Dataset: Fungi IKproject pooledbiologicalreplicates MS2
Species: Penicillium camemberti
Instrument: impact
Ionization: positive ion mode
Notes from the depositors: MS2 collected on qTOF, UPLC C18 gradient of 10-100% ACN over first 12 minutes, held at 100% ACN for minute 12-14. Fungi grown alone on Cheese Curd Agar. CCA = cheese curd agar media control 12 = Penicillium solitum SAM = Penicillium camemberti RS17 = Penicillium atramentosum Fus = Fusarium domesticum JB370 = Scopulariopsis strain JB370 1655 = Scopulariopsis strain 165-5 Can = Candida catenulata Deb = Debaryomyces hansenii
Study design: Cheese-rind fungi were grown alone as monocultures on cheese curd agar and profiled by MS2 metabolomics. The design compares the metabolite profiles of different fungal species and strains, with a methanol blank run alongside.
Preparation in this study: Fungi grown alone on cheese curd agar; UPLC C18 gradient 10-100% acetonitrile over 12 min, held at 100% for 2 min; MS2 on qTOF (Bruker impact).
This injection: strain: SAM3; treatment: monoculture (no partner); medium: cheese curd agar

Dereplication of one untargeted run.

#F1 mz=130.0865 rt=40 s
#1 67.054 = 12 "C5H7+"
#2 69.057 = 6
#3 70.066 = 19 "C4H8N+"
#4 81.048 = 5
#5 82.065 = 5 "C5H8N+"
#6 83.060 = 8
#7 84.081 = 100 "C5H10N+"
#8 110.070 = 6
Annotation: C6H12NO2+; most likely C6H11NO2 as [M+H]+. No structure assigned. Likely class: Carboxylic acids and derivatives. (p = 0.92)

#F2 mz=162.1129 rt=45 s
#1 58.065 = 6 "C3H8N+"
#2 60.082 = 24 "C3H10N+"
#3 69.033 = 7 "C4H5O+"
#4 72.080 = 5 "C4H10N+"
#5 77.038 = 5 "C6H5+"
#6 79.055 = 10 "C6H7+"
#7 80.050 = 5 "C5H6N+"
#8 81.033 = 7 "C5H5O+"
#9 82.065 = 8 "C5H8N+"
#10 83.050 = 10 "C5H7O+"
#11 85.029 = 35 "C4H5O2+"
#12 88.022 = 6
#13 93.069 = 6
#14 95.050 = 15 "C6H7O+"
#15 96.068 = 4
#16 100.076 = 100 "C5H10NO+"
#17 101.079 = 15
#18 102.092 = 34 "C5H12NO+"
#19 103.037 = 11
#20 103.054 = 26
#21 120.081 = 29
#22 148.101 = 4
#23 162.112 = 4 "C7H16NO3+ precursor"
Annotation: The ion is C7H16NO3+. (p = 1.00)

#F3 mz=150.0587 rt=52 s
#1 61.011 = 27 "C2H5S+"
#2 65.038 = 9 "C5H5+"
#3 66.985 = 13 "H3O2S+"
#4 72.004 = 9
#5 72.938 = 11
#6 74.060 = 11 "C3H8NO+"
#7 78.985 = 18 "CH3O2S+"
#8 80.992 = 9
#9 81.961 = 11
#10 82.982 = 14
#11 84.044 = 100 "C4H6NO+"
#12 84.081 = 26 "C5H10N+"
#13 88.076 = 13 "C4H10NO+"
#14 95.051 = 17
#15 102.055 = 16 "C4H8NO2+"
#16 104.052 = 27
#17 105.027 = 15
#18 110.009 = 10
#19 110.975 = 39
#20 116.069 = 11
#21 121.026 = 9
#22 128.987 = 12
#23 130.007 = 11
#24 130.048 = 15
#25 130.088 = 11
#26 133.032 = 33 "C5H9O2S+"
#27 139.033 = 9
#28 142.016 = 14
Annotation: The ion is C5H12NO2S+. (p = 0.98)

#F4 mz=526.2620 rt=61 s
#1 83.059 = 4
#2 86.098 = 10
#3 110.072 = 97 "C5H8N3+"
#4 111.076 = 6
#5 138.066 = 4
#6 156.078 = 10 "C6H10N3O2+"
#7 169.062 = 4 "C7H9N2O3+"
#8 187.071 = 9 "C7H11N2O4+"
#9 209.104 = 10
#10 227.114 = 100
#11 228.119 = 6
#12 251.151 = 7
#13 391.207 = 14
#14 409.220 = 15 "C18H29N6O5+"
#15 419.205 = 5 "C19H27N6O5+"
#16 437.214 = 10 "C19H29N6O6+"
#17 438.217 = 5
#18 508.253 = 8 "C22H34N7O7+"
#19 526.261 = 12 "C22H36N7O8+ precursor"
Annotation: C22H36N7O8+; most likely C22H35N7O8 as [M+H]+. No structure assigned. Likely class: Polypeptides. (p = 0.96).
Possible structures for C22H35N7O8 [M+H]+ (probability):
- CCC(C)C(NC(=O)CNC(=O)C(N)CCC(=O)O)C(=O)NC(Cc1cnc[nH]1)C(=O)NC(C)C(=O)O (in silico) (0.14)
- CC(C)CC(NC(=O)CNC(=O)C(N)CCC(=O)O)C(=O)NC(Cc1cnc[nH]1)C(=O)NC(C)C(=O)O (0.08)
- other (0.78)

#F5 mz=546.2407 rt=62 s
#1 70.066 = 100 "C4H8N+"
#2 72.081 = 16 "C4H10N+"
#3 102.055 = 8 "C4H8NO2+"
#4 135.002 = 7
#5 148.063 = 11 "C8H8N2O+•"
#6 157.097 = 18 "C7H13N2O2+"
#7 185.094 = 60 "C8H13N2O3+"
#8 186.099 = 6
#9 187.109 = 47 "C8H15N2O3+"
#10 188.113 = 13
#11 203.104 = 50 "C8H15N2O4+"
#12 204.106 = 10
#13 215.106 = 9
#14 217.083 = 19 "C8H13N2O5+"
#15 235.094 = 38 "C8H15N2O6+"
#16 236.098 = 6
#17 245.075 = 19
#18 296.128 = 9
#19 314.137 = 12 "C13H20N3O6+"
#20 332.146 = 98 "C13H22N3O7+"
#21 333.150 = 30
#22 340.148 = 6 "C10H22N5O8+"
#23 413.267 = 10 "C19H35N5O5+•"
#24 414.277 = 6
#25 419.199 = 6 "C13H31N4O11+"
#26 431.205 = 6 "C19H31N2O9+"
#27 459.194 = 14
#28 477.202 = 15
Annotation: C22H36N5O11+; most likely C22H35N5O11 as [M+H]+. No structure assigned. Likely class: Polypeptides. (p = 0.93).
Possible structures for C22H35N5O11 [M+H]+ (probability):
- CC(C)C(NC(=O)C(N)CC(=O)O)C(=O)N1CCCC1C(=O)NC(CO)C(=O)NC(CCC(=O)O)C(=O)O (in silico) (0.22)
- other (0.78)
